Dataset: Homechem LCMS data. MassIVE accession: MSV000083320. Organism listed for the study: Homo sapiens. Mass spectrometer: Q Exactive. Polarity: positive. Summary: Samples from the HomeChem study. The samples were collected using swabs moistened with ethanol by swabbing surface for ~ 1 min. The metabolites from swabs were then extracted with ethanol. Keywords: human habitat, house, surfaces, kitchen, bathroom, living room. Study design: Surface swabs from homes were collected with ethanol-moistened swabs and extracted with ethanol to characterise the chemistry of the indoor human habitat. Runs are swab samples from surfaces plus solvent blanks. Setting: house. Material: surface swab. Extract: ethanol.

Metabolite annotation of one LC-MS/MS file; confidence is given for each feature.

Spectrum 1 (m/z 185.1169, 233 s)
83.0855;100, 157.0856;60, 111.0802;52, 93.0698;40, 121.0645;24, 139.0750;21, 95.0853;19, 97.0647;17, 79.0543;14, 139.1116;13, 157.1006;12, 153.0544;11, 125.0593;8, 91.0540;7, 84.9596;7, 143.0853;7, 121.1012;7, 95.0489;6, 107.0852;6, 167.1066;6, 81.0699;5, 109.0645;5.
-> Ion formula C10H17O3+; adduct and structure open. Possibly formed in the source. (p = 1.00).
Fragment ions: 79.0543 C6H7+; 81.0699 C6H9+; 83.0855 C6H11+; 91.0540 C7H7+ (C3H10O3 lost); 93.0698 C7H9+ (C3H8O3 lost); 95.0489 C6H7O+ (C4H10O2 lost); 95.0853 C7H11+ (C3H6O3 lost); 97.0647 C6H9O+ (C4H8O2 lost); 107.0852 C8H11+ (C2H6O3 lost); 109.0645 C7H9O+ (C3H8O2 lost); 111.0802 C7H11O+ (C3H6O2 lost); 121.0645 C8H9O+ (C2H8O2 lost); 121.1012 C9H13+ (CH2O2 + H2O lost); 125.0593 C7H9O2+ (C3H8O lost); 139.0750 C8H11O2+ (C2H6O lost); 139.1116 C9H15O+ (CH2O2 lost); 157.0856 C8H13O3+ (C2H4 lost); 167.1066 C10H15O2+ (H2O lost)

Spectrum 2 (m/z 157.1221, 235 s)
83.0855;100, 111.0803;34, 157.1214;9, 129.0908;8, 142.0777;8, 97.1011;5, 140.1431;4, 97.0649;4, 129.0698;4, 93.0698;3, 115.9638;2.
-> C9H17O2+; most likely C9H16O2 as [M+H]+. No structure assigned. (p = 0.99).
Fragment ions: 83.0855 C6H11+ (C3H6O2 lost); 97.1011 C7H13+ (C2H4O2 lost); 111.0803 C7H11O+ (C2H6O lost); 129.0908 C7H13O2+ (C2H4 lost); 157.1214 C9H17O2+ (precursor)
Ranked candidates for C9H16O2 [M+H]+: Ethyl 4-heptenoate, CCC=CCCC(=O)OCC: 31%; ethyl 3,4-dimethylpent-4-enoate, C=C(C)C(C)CC(=O)OCC: 5%; none of these: 64%

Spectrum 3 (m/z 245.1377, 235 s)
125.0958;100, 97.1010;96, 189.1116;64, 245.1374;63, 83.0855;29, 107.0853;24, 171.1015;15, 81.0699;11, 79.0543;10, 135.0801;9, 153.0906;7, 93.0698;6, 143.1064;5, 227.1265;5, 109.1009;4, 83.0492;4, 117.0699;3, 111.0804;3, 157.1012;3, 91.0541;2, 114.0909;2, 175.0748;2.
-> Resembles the [M+H]+ spectrum of Diethyl 2-methyl-3-oxosuccinate (CCOC(=O)C(=O)C(C)C(=O)OCC, m/z 203.0914); the precursor differs by +C3H6. (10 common, 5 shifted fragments) So [M+H]+ of C12H20O5. The formula is firmer than the structure.
Fragment ions: 79.0543 C6H7+; 81.0699 C6H9+; 83.0855 C6H11+; 93.0698 C7H9+; 97.1010 C7H13+; 107.0853 C8H11+; 109.1009 C8H13+; 111.0804 C7H11O+; 125.0958 C8H13O+; 135.0801 C9H11O+; 153.0906 C9H13O2+ (C3H8O3 lost); 171.1015 C9H15O3+ (C3H6O2 lost); 189.1116 C9H17O4+ (C3H4O lost); 245.1374 C12H21O5+ (precursor)
